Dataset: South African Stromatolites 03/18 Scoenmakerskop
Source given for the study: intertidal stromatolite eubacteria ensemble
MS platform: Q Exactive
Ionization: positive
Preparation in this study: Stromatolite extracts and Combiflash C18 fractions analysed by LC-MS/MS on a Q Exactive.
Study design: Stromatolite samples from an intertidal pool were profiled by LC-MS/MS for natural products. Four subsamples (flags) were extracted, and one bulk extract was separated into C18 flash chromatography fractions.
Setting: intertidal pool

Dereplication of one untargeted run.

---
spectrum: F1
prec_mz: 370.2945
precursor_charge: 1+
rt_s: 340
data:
- [227.128, 100, "C12H19O4+"]
- [121.065, 76, "C8H9O+"]
- [165.091, 63, "C10H13O2+"]
- [89.060, 34]
- [261.221, 30, "C18H29O+"]
- [95.086, 26, "C7H11+"]
- [85.101, 25, "C6H13+"]
- [93.070, 24, "C7H9+"]
- [133.086, 23]
- [81.070, 22, "C6H9+"]
- [121.101, 17, "C9H13+"]
- [109.101, 14, "C8H13+"]
- [135.117, 13, "C10H15+"]
- [107.086, 11, "C8H11+"]
- [243.211, 11, "C18H27+"]
- [131.086, 10, "C10H11+"]
- [149.133, 10, "C11H17+"]
- [173.133, 10, "C13H17+"]
Result: Likely formula C21H36O4 ([M+NH4]+, ion C21H40NO4+). Confidence 0.99.

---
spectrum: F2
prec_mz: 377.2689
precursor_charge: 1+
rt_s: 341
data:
- [285.221, 100, "C20H29O+"]
- [377.269, 84, "precursor"]
- [267.211, 80, "C20H27+"]
- [201.164, 52, "C15H21+"]
- [131.086, 37, "C10H11+"]
- [159.117, 34, "C12H15+"]
- [173.133, 33, "C13H17+"]
- [145.101, 32, "C11H13+"]
- [187.148, 32, "C14H19+"]
- [81.070, 31, "C6H9+"]
- [121.101, 29, "C9H13+"]
- [119.086, 29, "C9H11+"]
- [133.101, 28, "C10H13+"]
- [135.117, 27, "C10H15+"]
- [95.086, 27, "C7H11+"]
- [93.070, 26, "C7H9+"]
- [91.054, 24, "C7H7+"]
- [161.133, 24, "C12H17+"]
Result: Ion formula C23H37O4+; adduct and structure open. Confidence 1.00.

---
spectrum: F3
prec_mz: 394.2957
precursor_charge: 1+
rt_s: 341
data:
- [131.086, 100, "C10H11+"]
- [119.086, 91, "C9H11+"]
- [145.101, 86, "C11H13+"]
- [81.070, 84, "C6H9+"]
- [159.117, 80, "C12H15+"]
- [133.101, 78, "C10H13+"]
- [93.070, 77, "C7H9+"]
- [91.054, 75, "C7H7+"]
- [95.086, 71, "C7H11+"]
- [121.101, 70, "C9H13+"]
- [201.164, 70, "C15H21+"]
- [173.133, 67, "C13H17+"]
- [107.086, 61, "C8H11+"]
- [117.070, 61, "C9H9+"]
- [105.070, 59, "C8H9+"]
- [135.117, 59, "C10H15+"]
- [79.054, 55, "C6H7+"]
- [267.211, 53, "C20H27+"]
Result: Ion formula C23H40NO4+; adduct and structure open. Confidence 1.00.

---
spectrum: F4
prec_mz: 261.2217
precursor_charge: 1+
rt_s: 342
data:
- [261.222, 100, "precursor"]
- [243.211, 45, "C18H27+"]
- [121.101, 34, "C9H13+"]
- [93.070, 27, "C7H9+"]
- [149.133, 27, "C11H17+"]
- [163.148, 27, "C12H19+"]
- [135.117, 26, "C10H15+"]
- [107.086, 23, "C8H11+"]
- [95.086, 21, "C7H11+"]
- [81.070, 21, "C6H9+"]
- [161.133, 12, "C12H17+"]
- [147.117, 12, "C11H15+"]
- [79.054, 11, "C6H7+"]
- [173.132, 11, "C13H17+"]
- [145.101, 11, "C11H13+"]
- [133.101, 10, "C10H13+"]
- [131.086, 10, "C10H11+"]
- [159.117, 10, "C12H15+"]
Result: Ion formula C18H29O+; adduct and structure open. Likely class: Fatty Acyls. Confidence 1.00. Co-elutes with F1, which gives this ion as a fragment: possibly formed in the source.

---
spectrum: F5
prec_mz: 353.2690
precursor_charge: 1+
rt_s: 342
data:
- [261.221, 100, "C18H29O+"]
- [81.070, 59, "C6H9+"]
- [95.086, 54, "C7H11+"]
- [121.101, 40, "C9H13+"]
- [243.211, 38, "C18H27+"]
- [135.117, 37, "C10H15+"]
- [109.101, 34, "C8H13+"]
- [107.086, 32, "C8H11+"]
- [93.070, 32, "C7H9+"]
- [149.133, 29, "C11H17+"]
- [173.133, 22, "C13H17+"]
- [123.117, 21, "C9H15+"]
- [353.269, 21, "precursor"]
- [163.148, 20, "C12H19+"]
- [131.086, 20, "C10H11+"]
- [79.054, 19, "C6H7+"]
- [159.117, 19, "C12H15+"]
- [161.133, 16, "C12H17+"]
Result: Lipid MG 18:3 (C21H36O4, [M+H]+); chains and positions are not fixed. Confidence 0.93.

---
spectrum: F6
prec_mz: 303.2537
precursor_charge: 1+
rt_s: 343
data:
- [285.243, 100, "C17H33O3+"]
- [95.086, 81, "C7H11+"]
- [85.101, 54, "C6H13+"]
- [109.101, 47, "C8H13+"]
- [81.070, 40, "C6H9+"]
- [211.206, 39, "C14H27O+"]
- [123.117, 23, "C9H15+"]
- [97.101, 20, "C7H13+"]
- [111.117, 16, "C8H15+"]
- [83.086, 15, "C6H11+"]
- [229.216, 13, "C14H29O2+"]
- [137.133, 11, "C10H17+"]
- [75.044, 5, "C3H7O2+"]
- [90.977, 4]
- [103.076, 4]
- [89.060, 4]
- [193.195, 4, "C14H25+"]
- [145.101, 2]
Result: [M+H]+ of C17H34O4. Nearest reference: MG 14:0; the fit is partial. Belongs to monoacylglycerol.

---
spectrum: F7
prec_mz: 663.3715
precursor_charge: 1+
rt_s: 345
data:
- [663.372, 100, "precursor"]
- [543.329, 61, "C30H48NaO7+"]
- [603.350, 58, "C32H52NaO9+"]
- [483.309, 51, "C28H44NaO5+"]
- [423.288, 35, "C26H40NaO3+"]
- [473.286, 9]
- [93.070, 9, "C7H9+"]
- [533.311, 7]
- [133.101, 7, "C10H13+"]
- [121.101, 6, "C9H13+"]
- [363.266, 6, "C24H36NaO+"]
- [119.086, 6, "C9H11+"]
- [107.086, 6, "C8H11+"]
- [131.086, 5, "C10H11+"]
- [91.903, 5]
- [145.101, 5, "C11H13+"]
- [413.263, 4]
- [298.230, 4]
Result: Likely formula C34H56O11 ([M+Na]+, ion C34H56NaO11+). Confidence 0.91.

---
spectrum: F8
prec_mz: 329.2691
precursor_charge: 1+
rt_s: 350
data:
- [121.101, 100, "C9H13+"]
- [219.211, 91, "C16H27+"]
- [135.117, 86, "C10H15+"]
- [237.222, 83, "C16H29O+"]
- [311.258, 79, "C19H35O3+"]
- [81.070, 74, "C6H9+"]
- [95.086, 62, "C7H11+"]
- [83.086, 55, "C6H11+"]
- [97.101, 43, "C7H13+"]
- [149.133, 38, "C11H17+"]
- [107.086, 35, "C8H11+"]
- [109.101, 34, "C8H13+"]
- [123.117, 32, "C9H15+"]
- [93.070, 32, "C7H9+"]
- [137.133, 28, "C10H17+"]
- [163.148, 19, "C12H19+"]
- [97.065, 19, "C6H9O+"]
- [79.054, 18, "C6H7+"]
Result: Likely formula C19H36O4 ([M+H]+, ion C19H37O4+). Likely class: Glycerolipids. Confidence 0.99.

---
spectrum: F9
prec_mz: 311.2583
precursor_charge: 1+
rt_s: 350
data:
- [311.258, 100, "precursor"]
- [81.070, 27, "C6H9+"]
- [83.086, 26, "C6H11+"]
- [95.086, 24, "C7H11+"]
- [121.101, 20, "C9H13+"]
- [97.101, 19, "C7H13+"]
- [135.117, 18, "C10H15+"]
- [107.086, 15, "C8H11+"]
- [109.101, 11, "C8H13+"]
- [93.070, 11, "C7H9+"]
- [181.086, 9]
- [149.133, 8, "C11H17+"]
- [123.117, 8, "C9H15+"]
- [237.222, 8, "C16H29O+"]
- [79.054, 6, "C6H7+"]
- [111.117, 5, "C8H15+"]
- [111.081, 5, "C7H11O+"]
- [163.148, 5, "C12H19+"]
Result: Ion formula C19H35O3+; adduct and structure open. Likely class: Glycerolipids. Confidence 1.00. Co-elutes with F8, which gives this ion as a fragment: possibly formed in the source.

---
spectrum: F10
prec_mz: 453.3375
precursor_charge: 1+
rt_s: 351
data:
- [245.190, 100, "C17H25O+"]
- [257.190, 57, "C18H25O+"]
- [107.086, 54, "C8H11+"]
- [435.326, 48, "C30H43O2+"]
- [163.148, 46, "C12H19+"]
- [453.338, 43, "precursor"]
- [121.101, 40, "C9H13+"]
- [135.117, 34, "C10H15+"]
- [95.086, 30, "C7H11+"]
- [227.180, 29, "C17H23+"]
- [93.070, 29, "C7H9+"]
- [109.101, 29, "C8H13+"]
- [133.101, 19, "C10H13+"]
- [159.117, 18, "C12H15+"]
- [147.117, 17, "C11H15+"]
- [173.133, 16, "C13H17+"]
- [119.086, 15, "C9H11+"]
- [171.117, 15, "C13H15+"]
Result: Ion formula C30H45O3+; adduct and structure open. Confidence 0.99.

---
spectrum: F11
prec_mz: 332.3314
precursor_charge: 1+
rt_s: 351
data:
- [332.332, 100, "precursor"]
- [91.054, 35, "C7H7+"]
- [149.060, 22]
- [240.269, 22, "C16H34N+"]
- [105.034, 2]
- [195.970, 1]
- [91.903, 1]
- [119.086, 1]
Result: Ion formula C23H42N+; adduct and structure open. Confidence 1.00.

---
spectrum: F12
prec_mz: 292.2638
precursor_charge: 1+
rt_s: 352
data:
- [81.070, 100, "C6H9+"]
- [95.086, 98, "C7H11+"]
- [292.264, 71, "precursor"]
- [109.101, 50, "C8H13+"]
- [123.117, 42, "C9H15+"]
- [121.101, 24, "C9H13+"]
- [170.154, 21, "C10H20NO+"]
- [100.076, 21, "C5H10NO+"]
- [114.091, 21, "C6H12NO+"]
- [135.117, 19, "C10H15+"]
- [142.123, 18, "C8H16NO+"]
- [128.107, 18, "C7H14NO+"]
- [261.221, 17, "C18H29O+"]
- [184.170, 17, "C11H22NO+"]
- [93.070, 17, "C7H9+"]
- [137.133, 16, "C10H17+"]
- [107.085, 14, "C8H11+"]
- [156.138, 13, "C9H18NO+"]
Result: Ion formula C19H34NO+; adduct and structure open. Confidence 0.99.
